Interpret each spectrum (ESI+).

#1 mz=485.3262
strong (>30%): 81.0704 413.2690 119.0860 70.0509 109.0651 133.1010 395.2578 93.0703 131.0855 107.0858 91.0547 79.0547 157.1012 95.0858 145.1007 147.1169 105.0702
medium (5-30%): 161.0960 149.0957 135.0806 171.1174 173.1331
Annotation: Composition C30H45O5+; not identified further. Estimated probability 1.00. Collision energy 27.5.
Peaks:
79.0547 = C6H7+
81.0704 = C6H9+
91.0547 = C7H7+
93.0703 = C7H9+
95.0858 = C7H11+
105.0702 = C8H9+
107.0858 = C8H11+
109.0651 = C7H9O+
119.0860 = C9H11+
131.0855 = C10H11+
133.1010 = C10H13+
135.0806 = C9H11O+
145.1007 = C11H13+
147.1169 = C11H15+
149.0957 = C10H13O+
157.1012 = C12H13+
161.0960 = C11H13O+
171.1174 = C13H15+
173.1331 = C13H17+
395.2578 = C26H35O3+
413.2690 = C26H37O4+

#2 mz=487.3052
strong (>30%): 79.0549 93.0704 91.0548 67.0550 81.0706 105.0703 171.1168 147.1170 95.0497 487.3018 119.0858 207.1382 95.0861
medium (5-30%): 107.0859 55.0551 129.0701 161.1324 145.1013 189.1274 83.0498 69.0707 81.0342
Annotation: Composition C29H43O6+; not identified further. Estimated probability 0.95. Collision energy 27.5.
Peaks:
55.0551 = C4H7+
67.0550 = C5H7+
69.0707 = C5H9+
79.0549 = C6H7+
81.0342 = C5H5O+
81.0706 = C6H9+
83.0498 = C5H7O+
91.0548 = C7H7+
93.0704 = C7H9+
95.0497 = C6H7O+
95.0861 = C7H11+
105.0703 = C8H9+
107.0859 = C8H11+
119.0858 = C9H11+
129.0701 = C10H9+
145.1013 = C11H13+
147.1170 = C11H15+
161.1324 = C12H17+
171.1168 = C13H15+
189.1274 = C13H17O+
207.1382 = C13H19O2+
487.3018 = C29H43O6+ (precursor)

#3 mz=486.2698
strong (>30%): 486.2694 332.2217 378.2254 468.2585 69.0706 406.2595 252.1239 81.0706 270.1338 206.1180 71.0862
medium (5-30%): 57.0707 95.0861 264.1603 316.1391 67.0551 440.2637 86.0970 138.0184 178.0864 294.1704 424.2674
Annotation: Composition C24H40NO9+; not identified further. Estimated probability 0.97. Collision energy 27.5.
Peaks:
57.0707 = C4H9+
67.0551 = C5H7+
69.0706 = C5H9+
71.0862 = C5H11+
81.0706 = C6H9+
86.0970 = C5H12N+
95.0861 = C7H11+
138.0184 = C6H4NO3+
178.0864 = C10H12NO2+
206.1180 = C12H16NO2+
252.1239 = C13H18NO4+
264.1603 = C15H22NO3+
270.1338 = C13H20NO5+
294.1704 = C16H24NO4+
316.1391 = C14H22NO7+
332.2217 = C20H30NO3+
406.2595 = C23H36NO5+
440.2637 = C23H38NO7+
468.2585 = C24H38NO8+
486.2694 = C24H40NO9+ (precursor)

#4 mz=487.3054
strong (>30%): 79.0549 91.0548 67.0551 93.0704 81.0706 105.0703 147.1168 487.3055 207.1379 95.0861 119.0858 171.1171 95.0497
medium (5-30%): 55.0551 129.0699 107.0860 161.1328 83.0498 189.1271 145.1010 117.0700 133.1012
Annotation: Composition C29H43O6+; not identified further. Estimated probability 0.95. Collision energy 27.5.
Peaks:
55.0551 = C4H7+
67.0551 = C5H7+
79.0549 = C6H7+
81.0706 = C6H9+
83.0498 = C5H7O+
91.0548 = C7H7+
93.0704 = C7H9+
95.0497 = C6H7O+
95.0861 = C7H11+
105.0703 = C8H9+
107.0860 = C8H11+
117.0700 = C9H9+
119.0858 = C9H11+
129.0699 = C10H9+
133.1012 = C10H13+
145.1010 = C11H13+
147.1168 = C11H15+
161.1328 = C12H17+
171.1171 = C13H15+
189.1271 = C13H17O+
207.1379 = C13H19O2+
487.3055 = C29H43O6+ (precursor)

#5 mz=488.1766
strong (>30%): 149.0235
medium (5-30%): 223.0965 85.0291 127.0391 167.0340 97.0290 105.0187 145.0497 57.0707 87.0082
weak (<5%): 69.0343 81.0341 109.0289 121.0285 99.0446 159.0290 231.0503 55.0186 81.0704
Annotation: Ion C21H30NO12+, likely [M+NH4]+ of C21H26O12; structure open. Likely class: Carboxylic acids and derivatives. Estimated probability 0.97. Collision energy 27.5.
Peaks:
57.0707 = C4H9+
69.0343 = C4H5O+
81.0341 = C5H5O+
85.0291 = C4H5O2+
87.0082 = C3H3O3+
97.0290 = C5H5O2+
105.0187 = C3H5O4+
109.0289 = C6H5O2+
127.0391 = C6H7O3+
145.0497 = C6H9O4+
149.0235 = C8H5O3+
167.0340 = C8H7O4+
223.0965 = C12H15O4+
Structure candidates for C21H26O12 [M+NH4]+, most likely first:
CCCCOC(=O)c1ccccc1C(=O)OC1OC(COC(=O)CC(=O)O)C(O)C(O)C1O (in silico) 0.17
none of these 0.83

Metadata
Study organism: Indigofera bungeana
Mass spectrometer: Q Exactive
Data set: Reference metabolome of Indigofera bungeana, several tissues, redundant spectra removed
